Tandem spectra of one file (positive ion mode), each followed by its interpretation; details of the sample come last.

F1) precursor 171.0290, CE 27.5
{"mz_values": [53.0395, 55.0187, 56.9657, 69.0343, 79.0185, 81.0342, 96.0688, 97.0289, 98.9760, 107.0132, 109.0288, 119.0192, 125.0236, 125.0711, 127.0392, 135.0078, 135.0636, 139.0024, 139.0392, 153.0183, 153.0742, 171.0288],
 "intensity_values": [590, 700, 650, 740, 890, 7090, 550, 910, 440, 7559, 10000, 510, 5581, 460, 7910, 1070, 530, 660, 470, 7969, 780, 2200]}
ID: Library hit: Gallic acid; C7H6O5; [M+H]+; O=C(O)c1cc(O)c(O)c(O)c1. No standard was run, so an isomer is possible. Class: Benzenoids / Benzene and substituted derivatives. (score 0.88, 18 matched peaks).
Peaks:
- 53.0395 C4H5+
- 55.0187 C3H3O+
- 69.0343 C4H5O+
- 81.0342 C5H5O+ (C2H2O4 lost)
- 97.0289 C5H5O2+ (C2H2O3 lost)
- 109.0288 C6H5O2+ (CH2O3 lost)
- 125.0236 C6H5O3+ (CH2O2 lost)
- 127.0392 C6H7O3+ (CO2 lost)
- 153.0183 C7H5O4+ (H2O lost)
- 171.0288 precursor

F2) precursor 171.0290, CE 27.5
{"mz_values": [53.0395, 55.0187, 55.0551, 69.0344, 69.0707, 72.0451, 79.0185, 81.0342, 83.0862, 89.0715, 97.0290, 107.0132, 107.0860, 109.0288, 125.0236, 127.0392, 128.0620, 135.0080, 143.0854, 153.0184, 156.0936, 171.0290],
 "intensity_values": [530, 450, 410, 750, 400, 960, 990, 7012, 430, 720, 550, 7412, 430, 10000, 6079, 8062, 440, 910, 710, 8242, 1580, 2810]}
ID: Gallic acid, C7H6O5, [M+H]+, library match (level 2). SMILES O=C(O)c1cc(O)c(O)c(O)c1 Isomers are not excluded. Class: Benzenoids / Benzene and substituted derivatives. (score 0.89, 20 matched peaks).
Peaks:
- 53.0395 C4H5+
- 55.0187 C3H3O+
- 69.0344 C4H5O+
- 81.0342 C5H5O+ (C2H2O4 lost)
- 97.0290 C5H5O2+ (C2H2O3 lost)
- 109.0288 C6H5O2+ (CH2O3 lost)
- 125.0236 C6H5O3+ (CH2O2 lost)
- 127.0392 C6H7O3+ (CO2 lost)
- 153.0184 C7H5O4+ (H2O lost)
- 171.0290 precursor

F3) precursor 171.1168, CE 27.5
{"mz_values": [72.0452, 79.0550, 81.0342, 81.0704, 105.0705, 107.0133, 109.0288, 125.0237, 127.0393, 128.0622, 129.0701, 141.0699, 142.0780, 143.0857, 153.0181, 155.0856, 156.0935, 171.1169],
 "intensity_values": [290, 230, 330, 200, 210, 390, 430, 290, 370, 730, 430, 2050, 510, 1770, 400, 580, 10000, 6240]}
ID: Composition C13H15+; not identified further. Confidence 0.99.
Peaks:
- 129.0701 C10H9+ (C3H6 lost)
- 141.0699 C11H9+ (C2H6 lost)
- 143.0857 C11H11+ (C2H4 lost)
- 155.0856 C12H11+ (CH4 lost)
- 156.0935 C12H12+•
- 171.1169 precursor

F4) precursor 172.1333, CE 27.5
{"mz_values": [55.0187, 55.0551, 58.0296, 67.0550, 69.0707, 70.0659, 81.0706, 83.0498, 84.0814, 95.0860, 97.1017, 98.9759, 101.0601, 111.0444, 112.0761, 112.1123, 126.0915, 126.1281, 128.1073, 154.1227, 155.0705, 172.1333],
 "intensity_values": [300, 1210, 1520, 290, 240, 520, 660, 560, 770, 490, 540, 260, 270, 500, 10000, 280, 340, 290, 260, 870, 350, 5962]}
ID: Likely formula C9H17NO2 ([M+H]+, ion C9H18NO2+). Confidence 0.91.
Peaks:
- 55.0551 C4H7+
- 58.0296 C2H4NO+
- 70.0659 C4H8N+
- 81.0706 C6H9+ (C3H9NO2 lost)
- 83.0498 C5H7O+ (C4H11NO lost)
- 84.0814 C5H10N+ (C4H8O2 lost)
- 95.0860 C7H11+ (C2H7NO2 lost)
- 97.1017 C7H13+ (C2H5NO2 lost)
- 112.0761 C6H10NO+ (C3H8O lost)
- 154.1227 C9H16NO+ (H2O lost)
- 172.1333 precursor

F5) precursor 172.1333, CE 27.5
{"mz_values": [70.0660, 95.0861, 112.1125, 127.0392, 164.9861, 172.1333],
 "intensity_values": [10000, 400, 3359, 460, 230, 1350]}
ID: Likely formula C9H17NO2 ([M+H]+, ion C9H18NO2+). Confidence 0.92.
Possible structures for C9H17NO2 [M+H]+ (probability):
- 1-[2-(2-hydroxypropyl)pyrrolidin-1-yl]ethanone, CC(=O)N1CCCC1CC(C)O 12%
- something else 88%
Peaks:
- 70.0660 C4H8N+
- 95.0861 C7H11+ (C2H7NO2 lost)
- 112.1125 C7H14N+ (C2H4O2 lost)
- 172.1333 precursor

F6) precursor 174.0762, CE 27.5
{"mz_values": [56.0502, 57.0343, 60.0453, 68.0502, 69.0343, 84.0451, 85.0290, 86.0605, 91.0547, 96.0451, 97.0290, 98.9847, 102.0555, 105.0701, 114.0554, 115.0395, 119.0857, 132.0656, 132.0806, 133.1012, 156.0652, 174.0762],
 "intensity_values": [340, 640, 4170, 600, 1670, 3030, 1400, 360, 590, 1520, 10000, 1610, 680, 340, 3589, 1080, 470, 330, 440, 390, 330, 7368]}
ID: Composition C7H12NO4+; not identified further. Class: Organooxygen compounds. Confidence 1.00.
Peaks:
- 57.0343 C3H5O+
- 60.0453 C2H6NO+
- 68.0502 C4H6N+
- 69.0343 C4H5O+
- 84.0451 C4H6NO+ (C3H6O3 lost)
- 85.0290 C4H5O2+ (C3H7NO2 lost)
- 96.0451 C5H6NO+ (C2H6O3 lost)
- 97.0290 C5H5O2+ (C2H7NO2 lost)
- 102.0555 C4H8NO2+ (C3H4O2 lost)
- 114.0554 C5H8NO2+ (C2H4O2 lost)
- 115.0395 C5H7O3+ (C2H5NO lost)
- 174.0762 precursor

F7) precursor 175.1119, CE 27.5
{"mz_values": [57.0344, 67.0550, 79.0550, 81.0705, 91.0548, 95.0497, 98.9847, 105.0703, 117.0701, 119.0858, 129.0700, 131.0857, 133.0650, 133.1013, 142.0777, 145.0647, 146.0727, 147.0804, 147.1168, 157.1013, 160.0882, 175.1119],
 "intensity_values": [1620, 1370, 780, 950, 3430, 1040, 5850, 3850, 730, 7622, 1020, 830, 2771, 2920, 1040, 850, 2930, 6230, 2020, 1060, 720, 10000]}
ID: Composition C12H15O+; not identified further. Confidence 0.99.
Peaks:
- 57.0344 C3H5O+
- 67.0550 C5H7+
- 79.0550 C6H7+ (C6H8O lost)
- 81.0705 C6H9+ (C6H6O lost)
- 91.0548 C7H7+ (C5H8O lost)
- 95.0497 C6H7O+ (C6H8 lost)
- 105.0703 C8H9+ (C4H6O lost)
- 117.0701 C9H9+ (C3H6O lost)
- 119.0858 C9H11+ (C3H4O lost)
- 129.0700 C10H9+ (C2H6O lost)
- 131.0857 C10H11+ (C2H4O lost)
- 133.0650 C9H9O+ (C3H6 lost)
- 133.1013 C10H13+ (C2H2O lost)
- 142.0777 C11H10+•
- 145.0647 C10H9O+ (C2H6 lost)
- 146.0727 C10H10O+•
- 147.0804 C10H11O+ (C2H4 lost)
- 147.1168 C11H15+ (CO lost)
- 157.1013 C12H13+ (H2O lost)
- 175.1119 precursor

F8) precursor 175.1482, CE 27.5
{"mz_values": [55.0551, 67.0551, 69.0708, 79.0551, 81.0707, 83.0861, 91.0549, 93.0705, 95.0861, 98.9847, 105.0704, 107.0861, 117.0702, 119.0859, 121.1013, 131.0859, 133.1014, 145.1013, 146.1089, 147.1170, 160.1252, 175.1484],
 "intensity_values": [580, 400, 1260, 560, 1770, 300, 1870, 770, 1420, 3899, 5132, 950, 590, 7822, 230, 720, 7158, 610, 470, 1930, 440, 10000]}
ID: Composition C13H19+; not identified further. Confidence 0.98.
Possible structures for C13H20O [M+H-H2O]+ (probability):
- Ionone, CC(=O)C=CC1C(C)=CCCC1(C)C 10%
- 2,4,7-Tridecatrienal, CCCCCC=CCC=CC=CC=O 6%
- CCC=CC=CC=CC=CC(O)CC (in silico) 4%
- 6-prop-1-en-2-yl-2,3,4,4a,5,6,7,8-octahydronaphthalen-2-ol, C=C(C)C1CCC2=CC(O)CCC2C1 4%
- C=CC=CCC(O)C=CC=CCCC (in silico) 3%
- something else 73%
Peaks:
- 55.0551 C4H7+
- 67.0551 C5H7+
- 69.0708 C5H9+
- 79.0551 C6H7+ (C7H12 lost)
- 81.0707 C6H9+ (C7H10 lost)
- 91.0549 C7H7+ (C6H12 lost)
- 93.0705 C7H9+ (C6H10 lost)
- 95.0861 C7H11+ (C6H8 lost)
- 105.0704 C8H9+ (C5H10 lost)
- 107.0861 C8H11+ (C5H8 lost)
- 117.0702 C9H9+ (C4H10 lost)
- 119.0859 C9H11+ (C4H8 lost)
- 131.0859 C10H11+ (C3H8 lost)
- 133.1014 C10H13+ (C3H6 lost)
- 145.1013 C11H13+ (C2H6 lost)
- 147.1170 C11H15+ (C2H4 lost)
- 175.1484 precursor

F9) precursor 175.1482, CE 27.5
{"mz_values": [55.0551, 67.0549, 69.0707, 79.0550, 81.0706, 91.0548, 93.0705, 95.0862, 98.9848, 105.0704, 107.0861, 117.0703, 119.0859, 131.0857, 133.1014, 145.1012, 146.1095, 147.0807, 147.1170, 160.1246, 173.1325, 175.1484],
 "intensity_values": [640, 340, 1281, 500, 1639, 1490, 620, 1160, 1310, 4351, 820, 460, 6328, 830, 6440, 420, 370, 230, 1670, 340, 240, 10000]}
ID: Composition C13H19+; not identified further. Confidence 1.00.
Possible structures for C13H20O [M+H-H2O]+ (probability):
- 2,5,5-trimethyl-1,3,6,7-tetrahydronaphthalen-2-ol, CC1(O)CC=C2C(=CCCC2(C)C)C1 12%
- CC1=CC2=CC(O)CC(C)(C)C2CC1 (in silico) 3%
- something else 85%
Peaks:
- 55.0551 C4H7+
- 67.0549 C5H7+
- 69.0707 C5H9+
- 79.0550 C6H7+ (C7H12 lost)
- 81.0706 C6H9+ (C7H10 lost)
- 91.0548 C7H7+ (C6H12 lost)
- 93.0705 C7H9+ (C6H10 lost)
- 95.0862 C7H11+ (C6H8 lost)
- 105.0704 C8H9+ (C5H10 lost)
- 107.0861 C8H11+ (C5H8 lost)
- 117.0703 C9H9+ (C4H10 lost)
- 119.0859 C9H11+ (C4H8 lost)
- 131.0857 C10H11+ (C3H8 lost)
- 133.1014 C10H13+ (C3H6 lost)
- 145.1012 C11H13+ (C2H6 lost)
- 147.1170 C11H15+ (C2H4 lost)
- 175.1484 precursor

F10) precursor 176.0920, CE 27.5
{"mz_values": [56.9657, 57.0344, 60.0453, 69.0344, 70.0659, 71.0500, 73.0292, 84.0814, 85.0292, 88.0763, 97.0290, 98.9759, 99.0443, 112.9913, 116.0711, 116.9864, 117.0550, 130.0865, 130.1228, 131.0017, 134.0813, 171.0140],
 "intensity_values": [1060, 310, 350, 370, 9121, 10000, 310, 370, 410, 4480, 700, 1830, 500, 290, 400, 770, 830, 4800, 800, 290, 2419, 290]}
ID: Likely formula C7H13NO4 ([M+H]+, ion C7H14NO4+). Confidence 0.94.
Possible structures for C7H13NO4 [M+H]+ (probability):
- 5-acetamido-2-hydroxypentanoic acid, CC(=O)NCCCC(O)C(=O)O 14%
- 2-acetamido-5-hydroxypentanoic acid, CC(=O)NC(CCCO)C(=O)O (in silico) 8%
- something else 78%
Peaks:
- 70.0659 C4H8N+
- 71.0500 C4H7O+
- 85.0292 C4H5O2+ (C3H9NO2 lost)
- 88.0763 C4H10NO+ (C3H4O3 lost)
- 97.0290 C5H5O2+ (C2H9NO2 lost)
- 99.0443 C5H7O2+ (C2H7NO2 lost)
- 116.0711 C5H10NO2+ (C2H4O2 lost)
- 117.0550 C5H9O3+ (C2H5NO lost)
- 130.0865 C6H12NO2+ (CH2O2 lost)
- 134.0813 C5H12NO3+ (C2H2O lost)

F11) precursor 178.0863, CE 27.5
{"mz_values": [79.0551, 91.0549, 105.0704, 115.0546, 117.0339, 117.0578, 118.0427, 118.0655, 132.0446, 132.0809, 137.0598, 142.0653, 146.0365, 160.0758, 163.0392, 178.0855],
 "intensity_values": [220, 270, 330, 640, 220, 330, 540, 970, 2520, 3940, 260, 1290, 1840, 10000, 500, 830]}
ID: Likely formula C10H11NO2 ([M+H]+, ion C10H12NO2+). Confidence 0.83.
Possible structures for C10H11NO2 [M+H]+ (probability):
- N-methyl-2-oxo-3-phenylpropanamide, CNC(=O)C(=O)Cc1ccccc1 8%
- 2-(1H-indol-3-yl)ethane-1,1-diol, OC(O)Cc1c[nH]c2ccccc12 7%
- something else 85%
Peaks:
- 115.0546 C9H7+ (CH5NO2 lost)
- 118.0655 C8H8N+ (C2H4O2 lost)
- 132.0446 C8H6NO+ (C2H6O lost)
- 132.0809 C9H10N+ (CH2O2 lost)
- 142.0653 C10H8N+ (2 H2O lost)
- 146.0365 C9H6O2+•
- 160.0758 C10H10NO+ (H2O lost)
- 178.0855 precursor

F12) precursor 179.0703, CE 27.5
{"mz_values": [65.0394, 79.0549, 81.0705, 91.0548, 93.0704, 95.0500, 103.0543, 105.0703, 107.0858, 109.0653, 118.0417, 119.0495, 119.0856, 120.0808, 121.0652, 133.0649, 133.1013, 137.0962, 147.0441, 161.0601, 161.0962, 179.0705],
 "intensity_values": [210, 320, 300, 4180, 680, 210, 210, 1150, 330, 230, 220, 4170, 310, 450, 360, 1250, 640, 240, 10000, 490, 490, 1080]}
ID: Composition C10H11O3+; not identified further. Confidence 1.00.
Peaks:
- 91.0548 C7H7+ (C3H4O3 lost)
- 93.0704 C7H9+ (C3H2O3 lost)
- 105.0703 C8H9+ (C2H2O3 lost)
- 119.0495 C8H7O+ (C2H4O2 lost)
- 133.0649 C9H9O+ (CH2O2 lost)
- 147.0441 C9H7O2+ (CH4O lost)
- 161.0601 C10H9O2+ (H2O lost)
- 179.0705 precursor

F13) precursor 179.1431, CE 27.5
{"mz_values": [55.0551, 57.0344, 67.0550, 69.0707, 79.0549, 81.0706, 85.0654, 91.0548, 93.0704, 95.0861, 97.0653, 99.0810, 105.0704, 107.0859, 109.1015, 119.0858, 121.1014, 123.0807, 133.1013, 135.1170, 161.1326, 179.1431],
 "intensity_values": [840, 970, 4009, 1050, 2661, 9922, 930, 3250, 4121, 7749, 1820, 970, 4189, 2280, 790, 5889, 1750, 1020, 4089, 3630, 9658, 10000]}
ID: Composition C12H19O+; not identified further. Confidence 1.00.
Possible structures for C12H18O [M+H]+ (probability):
- 2-(cyclohexen-1-yl)cyclohexan-1-one, O=C1CCCCC1C1=CCCCC1 11%
- something else 89%
Peaks:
- 55.0551 C4H7+
- 57.0344 C3H5O+
- 67.0550 C5H7+
- 69.0707 C5H9+
- 79.0549 C6H7+
- 81.0706 C6H9+ (C6H10O lost)
- 85.0654 C5H9O+ (C7H10 lost)
- 91.0548 C7H7+ (C5H12O lost)
- 93.0704 C7H9+ (C5H10O lost)
- 95.0861 C7H11+ (C5H8O lost)
- 97.0653 C6H9O+ (C6H10 lost)
- 99.0810 C6H11O+ (C6H8 lost)
- 105.0704 C8H9+ (C4H10O lost)
- 107.0859 C8H11+ (C4H8O lost)
- 109.1015 C8H13+ (C4H6O lost)
- 119.0858 C9H11+ (C3H8O lost)
- 121.1014 C9H13+ (C3H6O lost)
- 123.0807 C8H11O+ (C4H8 lost)
- 133.1013 C10H13+ (C2H6O lost)
- 135.1170 C10H15+ (C2H4O lost)
- 161.1326 C12H17+ (H2O lost)
- 179.1431 precursor

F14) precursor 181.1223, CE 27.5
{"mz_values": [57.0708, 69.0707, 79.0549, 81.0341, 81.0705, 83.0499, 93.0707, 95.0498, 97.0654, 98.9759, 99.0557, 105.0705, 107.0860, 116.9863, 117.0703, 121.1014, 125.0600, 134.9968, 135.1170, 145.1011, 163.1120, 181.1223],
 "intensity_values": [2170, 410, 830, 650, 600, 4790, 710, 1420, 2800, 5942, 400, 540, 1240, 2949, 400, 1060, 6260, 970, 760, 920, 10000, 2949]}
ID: Likely formula C11H16O2 ([M+H]+, ion C11H17O2+). Confidence 0.96.
Peaks:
- 57.0708 C4H9+
- 69.0707 C5H9+
- 79.0549 C6H7+
- 81.0341 C5H5O+
- 81.0705 C6H9+
- 83.0499 C5H7O+ (C6H10O lost)
- 93.0707 C7H9+ (C4H8O2 lost)
- 95.0498 C6H7O+ (C5H10O lost)
- 97.0654 C6H9O+ (C5H8O lost)
- 105.0705 C8H9+ (C3H8O2 lost)
- 107.0860 C8H11+ (C3H6O2 lost)
- 117.0703 C9H9+ (C2H8O2 lost)
- 121.1014 C9H13+ (C2H4O2 lost)
- 125.0600 C7H9O2+ (C4H8 lost)
- 135.1170 C10H15+ (CH2O2 lost)
- 145.1011 C11H13+ (2 H2O lost)
- 163.1120 C11H15O+ (H2O lost)
- 181.1223 precursor

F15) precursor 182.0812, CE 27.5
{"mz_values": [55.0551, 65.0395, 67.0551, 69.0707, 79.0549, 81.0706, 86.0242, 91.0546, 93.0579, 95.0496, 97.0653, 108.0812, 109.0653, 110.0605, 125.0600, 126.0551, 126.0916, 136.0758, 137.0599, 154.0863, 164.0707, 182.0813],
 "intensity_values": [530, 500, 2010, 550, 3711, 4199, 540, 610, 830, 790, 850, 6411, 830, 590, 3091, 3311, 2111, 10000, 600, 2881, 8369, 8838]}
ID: Likely formula C9H11NO3 ([M+H]+, ion C9H12NO3+). Confidence 0.87.
Peaks:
- 55.0551 C4H7+
- 65.0395 C5H5+
- 67.0551 C5H7+
- 69.0707 C5H9+
- 79.0549 C6H7+
- 81.0706 C6H9+
- 86.0242 C3H4NO2+ (C6H8O lost)
- 91.0546 C7H7+ (C2H5NO3 lost)
- 95.0496 C6H7O+ (C3H5NO2 lost)
- 97.0653 C6H9O+ (C3H3NO2 lost)
- 108.0812 C7H10N+ (C2H2O3 lost)
- 109.0653 C7H9O+ (C2H3NO2 lost)
- 110.0605 C6H8NO+ (C3H4O2 lost)
- 125.0600 C7H9O2+ (C2H3NO lost)
- 126.0551 C6H8NO2+ (C3H4O lost)
- 126.0916 C7H12NO+ (C2O2 lost)
- 136.0758 C8H10NO+ (CH2O2 lost)
- 137.0599 C8H9O2+ (CH3NO lost)
- 154.0863 C8H12NO2+ (CO lost)
- 164.0707 C9H10NO2+ (H2O lost)
- 182.0813 precursor

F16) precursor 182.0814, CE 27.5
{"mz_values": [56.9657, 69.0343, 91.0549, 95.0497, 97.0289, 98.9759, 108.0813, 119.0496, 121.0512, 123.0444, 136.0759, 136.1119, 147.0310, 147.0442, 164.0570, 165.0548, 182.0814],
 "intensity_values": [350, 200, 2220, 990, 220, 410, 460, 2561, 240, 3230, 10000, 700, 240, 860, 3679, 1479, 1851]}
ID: Likely formula C9H11NO3 ([M+H]+, ion C9H12NO3+). Confidence 0.99.
Possible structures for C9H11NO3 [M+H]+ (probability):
- Tyrosine, NC(Cc1ccc(O)cc1)C(=O)O 42%
- something else 58%
Peaks:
- 91.0549 C7H7+ (C2H5NO3 lost)
- 95.0497 C6H7O+ (C3H5NO2 lost)
- 108.0813 C7H10N+ (C2H2O3 lost)
- 119.0496 C8H7O+ (CH5NO2 lost)
- 123.0444 C7H7O2+ (C2H5NO lost)
- 136.0759 C8H10NO+ (CH2O2 lost)
- 147.0442 C9H7O2+ (H2O + NH3 lost)
- 165.0548 C9H9O3+ (NH3 lost)
- 182.0814 precursor

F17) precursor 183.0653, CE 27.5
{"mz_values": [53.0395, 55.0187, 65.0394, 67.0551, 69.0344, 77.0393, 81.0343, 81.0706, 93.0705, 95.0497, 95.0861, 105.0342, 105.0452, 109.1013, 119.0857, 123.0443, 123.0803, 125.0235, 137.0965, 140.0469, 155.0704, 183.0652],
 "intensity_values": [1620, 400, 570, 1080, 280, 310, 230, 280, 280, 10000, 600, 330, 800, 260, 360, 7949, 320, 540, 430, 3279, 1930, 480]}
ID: C9H10O4, seen as [M+H]+. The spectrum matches Syringaldehyde, COc1cc(C=O)cc(OC)c1O (MSI level 2). Compound class: Benzenoids / Phenols. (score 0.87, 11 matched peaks).
Peaks:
- 53.0395 C4H5+
- 55.0187 C3H3O+
- 65.0394 C5H5+
- 67.0551 C5H7+
- 77.0393 C6H5+ phenyl
- 81.0343 C5H5O+
- 95.0497 C6H7O+ (C3H4O3 lost)
- 123.0443 C7H7O2+ (C2H4O2 lost)
- 125.0235 C6H5O3+ (C3H6O lost)
- 140.0469 C7H8O3+•
- 155.0704 C8H11O3+ (CO lost)
- 183.0652 precursor

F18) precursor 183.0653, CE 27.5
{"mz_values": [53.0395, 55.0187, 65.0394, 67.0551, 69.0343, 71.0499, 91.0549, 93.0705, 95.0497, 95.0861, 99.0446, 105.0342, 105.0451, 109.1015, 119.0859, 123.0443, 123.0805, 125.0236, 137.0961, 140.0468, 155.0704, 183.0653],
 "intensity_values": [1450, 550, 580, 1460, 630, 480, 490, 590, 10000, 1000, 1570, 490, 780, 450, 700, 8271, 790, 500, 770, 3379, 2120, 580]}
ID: Level 3: C9H10O4 | [M+H]+ | Syringaldehyde or isomer | COc1cc(C=O)cc(OC)c1O. (Benzenoids / Phenols). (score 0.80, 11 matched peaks).
Peaks:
- 53.0395 C4H5+
- 55.0187 C3H3O+
- 65.0394 C5H5+
- 67.0551 C5H7+
- 95.0497 C6H7O+ (C3H4O3 lost)
- 123.0443 C7H7O2+ (C2H4O2 lost)
- 125.0236 C6H5O3+ (C3H6O lost)
- 140.0468 C7H8O3+•
- 155.0704 C8H11O3+ (CO lost)
- 183.0653 precursor

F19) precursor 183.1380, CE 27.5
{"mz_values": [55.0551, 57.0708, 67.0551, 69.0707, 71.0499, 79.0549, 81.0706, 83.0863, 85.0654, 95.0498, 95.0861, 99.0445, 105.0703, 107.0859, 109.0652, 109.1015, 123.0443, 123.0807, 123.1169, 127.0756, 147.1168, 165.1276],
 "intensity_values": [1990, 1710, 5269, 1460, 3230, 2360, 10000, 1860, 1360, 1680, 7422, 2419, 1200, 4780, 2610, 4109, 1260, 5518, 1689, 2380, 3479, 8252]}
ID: Composition C11H19O2+; not identified further. Confidence 1.00.
Possible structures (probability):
- 6-(3-hexenyl)tetrahydro-2H-pyran-2-one, CCC=CCCC1CCCC(=O)O1 as [M+H]+ 11%
- CC(O)CCCCCC1CCC(=O)O1 as [M+H-H2O]+ (in silico) 8%
- 4-Hydroxy-4-methyl-7-decenoic acid gamma-lactone, CCC=CCCC1(C)CCC(=O)O1 as [M+H]+ 3%
- something else 78%
Peaks:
- 55.0551 C4H7+
- 57.0708 C4H9+
- 67.0551 C5H7+
- 69.0707 C5H9+
- 71.0499 C4H7O+
- 79.0549 C6H7+
- 81.0706 C6H9+
- 83.0863 C6H11+
- 85.0654 C5H9O+ (C6H10O lost)
- 95.0498 C6H7O+ (C5H12O lost)
- 95.0861 C7H11+ (C4H8O2 lost)
- 99.0445 C5H7O2+ (C6H12 lost)
- 105.0703 C8H9+ (C3H10O2 lost)
- 107.0859 C8H11+ (C3H8O2 lost)
- 109.0652 C7H9O+ (C4H10O lost)
- 109.1015 C8H13+ (C3H6O2 lost)
- 123.0807 C8H11O+ (C3H8O lost)
- 123.1169 C9H15+ (C2H4O2 lost)
- 127.0756 C7H11O2+ (C4H8 lost)
- 147.1168 C11H15+ (2 H2O lost)
- 165.1276 C11H17O+ (H2O lost)

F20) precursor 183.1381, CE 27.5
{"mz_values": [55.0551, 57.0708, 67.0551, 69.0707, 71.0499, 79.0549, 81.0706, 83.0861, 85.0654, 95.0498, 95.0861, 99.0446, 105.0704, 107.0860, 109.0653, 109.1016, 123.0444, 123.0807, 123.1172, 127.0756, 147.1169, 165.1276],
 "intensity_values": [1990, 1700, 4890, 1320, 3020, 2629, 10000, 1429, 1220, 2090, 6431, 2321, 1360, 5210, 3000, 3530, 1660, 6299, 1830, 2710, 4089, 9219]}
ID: Composition C11H19O2+; not identified further. Confidence 1.00.
Possible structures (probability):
- 6-(3-hexenyl)tetrahydro-2H-pyran-2-one, CCC=CCCC1CCCC(=O)O1 as [M+H]+ 11%
- CC(O)CCCCCC1CCC(=O)O1 as [M+H-H2O]+ (in silico) 8%
- 4-Hydroxy-4-methyl-7-decenoic acid gamma-lactone, CCC=CCCC1(C)CCC(=O)O1 as [M+H]+ 3%
- something else 78%
Peaks:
- 55.0551 C4H7+
- 57.0708 C4H9+
- 67.0551 C5H7+
- 69.0707 C5H9+
- 71.0499 C4H7O+
- 79.0549 C6H7+
- 81.0706 C6H9+
- 83.0861 C6H11+
- 85.0654 C5H9O+ (C6H10O lost)
- 95.0498 C6H7O+ (C5H12O lost)
- 95.0861 C7H11+ (C4H8O2 lost)
- 99.0446 C5H7O2+ (C6H12 lost)
- 105.0704 C8H9+ (C3H10O2 lost)
- 107.0860 C8H11+ (C3H8O2 lost)
- 109.0653 C7H9O+ (C4H10O lost)
- 109.1016 C8H13+ (C3H6O2 lost)
- 123.0807 C8H11O+ (C3H8O lost)
- 123.1172 C9H15+ (C2H4O2 lost)
- 127.0756 C7H11O2+ (C4H8 lost)
- 147.1169 C11H15+ (2 H2O lost)
- 165.1276 C11H17O+ (H2O lost)

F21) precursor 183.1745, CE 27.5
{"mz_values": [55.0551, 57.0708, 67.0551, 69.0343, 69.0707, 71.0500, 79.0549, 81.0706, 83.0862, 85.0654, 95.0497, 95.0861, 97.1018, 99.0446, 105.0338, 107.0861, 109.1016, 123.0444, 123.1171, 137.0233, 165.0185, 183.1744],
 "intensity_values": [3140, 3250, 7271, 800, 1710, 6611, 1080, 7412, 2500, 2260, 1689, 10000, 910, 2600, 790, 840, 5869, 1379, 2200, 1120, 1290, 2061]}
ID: Likely formula C12H22O ([M+H]+, ion C12H23O+). Confidence 0.90.
Peaks:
- 55.0551 C4H7+
- 57.0708 C4H9+
- 67.0551 C5H7+
- 69.0343 C4H5O+
- 69.0707 C5H9+
- 71.0500 C4H7O+
- 79.0549 C6H7+
- 81.0706 C6H9+
- 83.0862 C6H11+
- 85.0654 C5H9O+ (C7H14 lost)
- 95.0861 C7H11+ (C5H12O lost)
- 97.1018 C7H13+ (C5H10O lost)
- 109.1016 C8H13+ (C4H10O lost)
- 123.1171 C9H15+ (C3H8O lost)
- 183.1744 precursor

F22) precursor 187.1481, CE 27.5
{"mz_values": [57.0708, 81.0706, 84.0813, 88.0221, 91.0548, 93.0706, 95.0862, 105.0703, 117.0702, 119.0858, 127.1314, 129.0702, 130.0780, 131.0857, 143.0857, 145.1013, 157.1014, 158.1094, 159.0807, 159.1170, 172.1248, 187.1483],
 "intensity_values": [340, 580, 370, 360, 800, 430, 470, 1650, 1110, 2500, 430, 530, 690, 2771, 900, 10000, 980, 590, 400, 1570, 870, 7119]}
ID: Composition C14H19+; not identified further. Confidence 1.00.
Peaks:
- 81.0706 C6H9+
- 91.0548 C7H7+ (C7H12 lost)
- 93.0706 C7H9+ (C7H10 lost)
- 95.0862 C7H11+ (C7H8 lost)
- 105.0703 C8H9+ (C6H10 lost)
- 117.0702 C9H9+ (C5H10 lost)
- 119.0858 C9H11+ (C5H8 lost)
- 129.0702 C10H9+ (C4H10 lost)
- 131.0857 C10H11+ (C4H8 lost)
- 143.0857 C11H11+ (C3H8 lost)
- 145.1013 C11H13+ (C3H6 lost)
- 157.1014 C12H13+ (C2H6 lost)
- 159.1170 C12H15+ (C2H4 lost)
- 187.1483 precursor

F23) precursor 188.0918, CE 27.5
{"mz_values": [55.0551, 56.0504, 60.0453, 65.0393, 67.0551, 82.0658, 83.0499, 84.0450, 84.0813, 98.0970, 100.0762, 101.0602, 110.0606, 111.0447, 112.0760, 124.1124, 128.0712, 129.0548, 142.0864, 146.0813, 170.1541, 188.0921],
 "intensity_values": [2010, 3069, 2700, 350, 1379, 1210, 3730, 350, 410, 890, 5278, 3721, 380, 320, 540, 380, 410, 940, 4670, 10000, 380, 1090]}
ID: Likely formula C8H13NO4 ([M+H]+, ion C8H14NO4+). Confidence 0.90.
Possible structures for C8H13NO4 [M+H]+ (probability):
- 5-(acetamidomethyl)oxolane-2-carboxylic acid, CC(=O)NCC1CCC(C(=O)O)O1 8%
- 6-acetamido-2-oxohexanoic acid, CC(=O)NCCCCC(=O)C(=O)O 4%
- something else 88%
Peaks:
- 55.0551 C4H7+
- 56.0504 C3H6N+
- 60.0453 C2H6NO+
- 67.0551 C5H7+
- 82.0658 C5H8N+
- 83.0499 C5H7O+
- 84.0813 C5H10N+
- 98.0970 C6H12N+ (C2H2O4 lost)
- 100.0762 C5H10NO+ (C3H4O3 lost)
- 101.0602 C5H9O2+ (C3H5NO2 lost)
- 112.0760 C6H10NO+ (C2H4O3 lost)
- 128.0712 C6H10NO2+ (C2H4O2 lost)
- 129.0548 C6H9O3+ (C2H5NO lost)
- 142.0864 C7H12NO2+ (CH2O2 lost)
- 146.0813 C6H12NO3+ (C2H2O lost)
- 188.0921 precursor

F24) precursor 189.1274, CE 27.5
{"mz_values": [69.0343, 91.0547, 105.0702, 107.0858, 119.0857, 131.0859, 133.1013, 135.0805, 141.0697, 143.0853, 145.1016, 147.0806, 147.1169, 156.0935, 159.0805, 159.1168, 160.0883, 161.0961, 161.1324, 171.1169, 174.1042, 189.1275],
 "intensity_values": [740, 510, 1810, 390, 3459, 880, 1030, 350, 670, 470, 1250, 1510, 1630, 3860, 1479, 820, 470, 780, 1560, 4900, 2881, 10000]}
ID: Composition C13H17O+; not identified further. Confidence 1.00.
Peaks:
- 69.0343 C4H5O+
- 91.0547 C7H7+ (C6H10O lost)
- 105.0702 C8H9+ (C5H8O lost)
- 107.0858 C8H11+ (C5H6O lost)
- 119.0857 C9H11+ (C4H6O lost)
- 131.0859 C10H11+ (C3H6O lost)
- 133.1013 C10H13+ (C3H4O lost)
- 135.0805 C9H11O+ (C4H6 lost)
- 141.0697 C11H9+ (C2H8O lost)
- 143.0853 C11H11+ (C2H6O lost)
- 145.1016 C11H13+ (C2H4O lost)
- 147.0806 C10H11O+ (C3H6 lost)
- 147.1169 C11H15+ (C2H2O lost)
- 156.0935 C12H12+•
- 159.0805 C11H11O+ (C2H6 lost)
- 159.1168 C12H15+ (CH2O lost)
- 161.0961 C11H13O+ (C2H4 lost)
- 161.1324 C12H17+ (CO lost)
- 171.1169 C13H15+ (H2O lost)
- 174.1042 C12H14O+•
- 189.1275 precursor

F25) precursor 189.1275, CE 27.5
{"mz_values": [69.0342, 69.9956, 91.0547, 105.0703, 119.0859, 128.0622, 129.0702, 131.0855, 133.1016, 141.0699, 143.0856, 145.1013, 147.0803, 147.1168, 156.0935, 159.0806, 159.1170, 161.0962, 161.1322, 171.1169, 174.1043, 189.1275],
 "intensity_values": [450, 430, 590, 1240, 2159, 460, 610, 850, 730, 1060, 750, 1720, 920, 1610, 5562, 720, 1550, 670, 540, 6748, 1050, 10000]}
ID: Composition C13H17O+; not identified further. Confidence 1.00.
Peaks:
- 69.0342 C4H5O+
- 91.0547 C7H7+ (C6H10O lost)
- 105.0703 C8H9+ (C5H8O lost)
- 119.0859 C9H11+ (C4H6O lost)
- 129.0702 C10H9+ (C3H8O lost)
- 131.0855 C10H11+ (C3H6O lost)
- 133.1016 C10H13+ (C3H4O lost)
- 141.0699 C11H9+ (C2H8O lost)
- 143.0856 C11H11+ (C2H6O lost)
- 145.1013 C11H13+ (C2H4O lost)
- 147.0803 C10H11O+ (C3H6 lost)
- 147.1168 C11H15+ (C2H2O lost)
- 156.0935 C12H12+•
- 159.0806 C11H11O+ (C2H6 lost)
- 159.1170 C12H15+ (CH2O lost)
- 161.0962 C11H13O+ (C2H4 lost)
- 161.1322 C12H17+ (CO lost)
- 171.1169 C13H15+ (H2O lost)
- 174.1043 C12H14O+•
- 189.1275 precursor

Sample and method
Organism listed for the study: Punica granatum
Mass spectrometer: Q Exactive
Data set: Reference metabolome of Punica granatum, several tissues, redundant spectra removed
